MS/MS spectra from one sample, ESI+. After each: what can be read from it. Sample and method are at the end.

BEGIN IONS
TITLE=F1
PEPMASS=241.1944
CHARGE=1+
241.1944 100 precursor
185.1320 35 C14H17+
157.1011 24 C12H13+
171.1164 16 C13H15+
199.1475 12 C15H19+
131.0860 11 C10H11+
173.1324 8 C13H17+
143.0852 8 C11H11+
69.0703 7 C5H9+
129.0702 7 C10H9+
57.0702 7 C4H9+
86.9339 7
198.1474 7
94.9987 6
52.9021 5
END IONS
Ion formula C18H25+; adduct and structure open. RT 6.6 min.

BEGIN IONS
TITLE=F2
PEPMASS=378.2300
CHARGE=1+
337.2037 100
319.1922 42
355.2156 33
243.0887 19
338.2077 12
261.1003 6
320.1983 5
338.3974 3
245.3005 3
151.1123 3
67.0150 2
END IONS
No confident match or formula. RT 6.6 min.

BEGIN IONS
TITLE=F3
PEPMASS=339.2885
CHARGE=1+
339.2893 100 precursor
95.0854 65 C7H11+
69.0700 62 C5H9+
81.0699 53 C6H9+
83.0856 50 C6H11+
97.1015 37 C7H13+
67.0547 35 C5H7+
121.1012 28 C9H13+
57.0704 28 C4H9+
57.0341 15 C3H5O+
123.1170 14 C9H15+
55.0548 13 C4H7+
71.0858 12 C5H11+
135.1174 12 C10H15+
107.0857 11 C8H11+
111.1169 11 C8H15+
93.0701 10 C7H9+
109.1012 9 C8H13+
79.0545 7 C6H7+
217.2339 6
124.0480 6
50.9330 5
END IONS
Ion C21H39O3+, likely [M+H-H2O]+ of C21H40O4; structure open. Likely class: Glycerolipids. RT 6.6 min.

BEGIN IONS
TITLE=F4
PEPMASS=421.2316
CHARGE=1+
421.2319 100 precursor
146.9815 40 C2H5NaO4P+
321.1429 31 C12H27NaO6P+
221.0547 12 C6H15NaO5P+
203.0436 7 C6H13NaO4P+
141.0882 2 C6H14NaO2+
END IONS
Ion C18H39NaO7P+, likely [M+Na]+ of C18H39O7P; structure open. Likely class: Organic phosphoric acids and derivatives. RT 6.6 min.
Possible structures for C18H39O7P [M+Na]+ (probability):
  Tri(butoxyethyl)phosphate, CCCCOCCOP(=O)(OCCOCCCC)OCCOCCCC (17%)
  other (83%)

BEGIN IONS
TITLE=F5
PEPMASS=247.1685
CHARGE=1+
201.1634 100 C15H21+
247.1693 61 precursor
124.0867 26
173.1321 24 C13H17+
159.1169 13 C12H15+
145.1013 12 C11H13+
107.0854 12 C8H11+
95.0854 10 C7H11+
121.1012 9 C9H13+
202.1674 8
158.0180 6
93.0696 6 C7H9+
81.0697 6 C6H9+
90.0946 5
109.1010 5 C8H13+
END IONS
Ion formula C16H23O2+; adduct and structure open. RT 6.6 min.
Possible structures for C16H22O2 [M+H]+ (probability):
  C=C1CCCC2(C)CC3OC(=O)C4(CC4)C3CC12 (19%)
  CC1=C2C3OC(=O)C(C)(C)C3CCC2(C)C=CC1 (3%)
  other (78%)

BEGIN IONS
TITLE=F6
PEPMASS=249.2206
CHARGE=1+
249.2207 100 precursor
81.0698 49 C6H9+
69.0700 44 C5H9+
81.0335 42 C5H5O+
133.1008 39 C10H13+
95.0853 39 C7H11+
121.1011 33 C9H13+
95.0489 32 C6H7O+
79.0541 31 C6H7+
109.1008 29 C8H13+
151.1119 28 C10H15O+
67.0544 27 C5H7+
119.0854 26 C9H11+
93.0699 25 C7H9+
107.0854 14 C8H11+
149.1325 13 C11H17+
109.0647 13 C7H9O+
227.0950 12
147.1165 12 C11H15+
189.1636 11 C14H21+
91.0542 11 C7H7+
83.0854 11 C6H11+
END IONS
Ion formula C17H29O+; adduct and structure open. RT 6.6 min.

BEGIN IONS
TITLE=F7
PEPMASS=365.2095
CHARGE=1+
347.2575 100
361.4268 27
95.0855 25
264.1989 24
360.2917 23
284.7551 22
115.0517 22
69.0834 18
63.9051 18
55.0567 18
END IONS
Unknown. RT 6.6 min.

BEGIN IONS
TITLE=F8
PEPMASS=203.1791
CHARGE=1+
203.1794 100 precursor
147.1166 46 C11H15+
95.0854 42 C7H11+
111.9684 37
133.1012 29 C10H13+
105.0699 25 C8H9+
121.1010 23 C9H13+
161.1325 20 C12H17+
107.0853 13 C8H11+
119.0853 13 C9H11+
81.0698 13 C6H9+
109.1010 12 C8H13+
91.0542 7 C7H7+
93.0697 6 C7H9+
129.9787 6
123.1169 6 C9H15+
69.0704 6 C5H9+
65.9269 4
END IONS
Ion formula C15H23+; adduct and structure open. RT 6.6 min.

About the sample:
Species: Mus musculus
Instrument: Q Exactive
Latitude and longitude as deposited: 42.06 N, 87.67 W
Sleep: sleep deprivation
Treatment: MV
Time: pre sleep deprivation
Material: stool
Method: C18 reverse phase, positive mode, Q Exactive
Strain: C57BL/6N
Extract: methanol-water (1:1)
Study: ONR Primary - Stool
MassIVE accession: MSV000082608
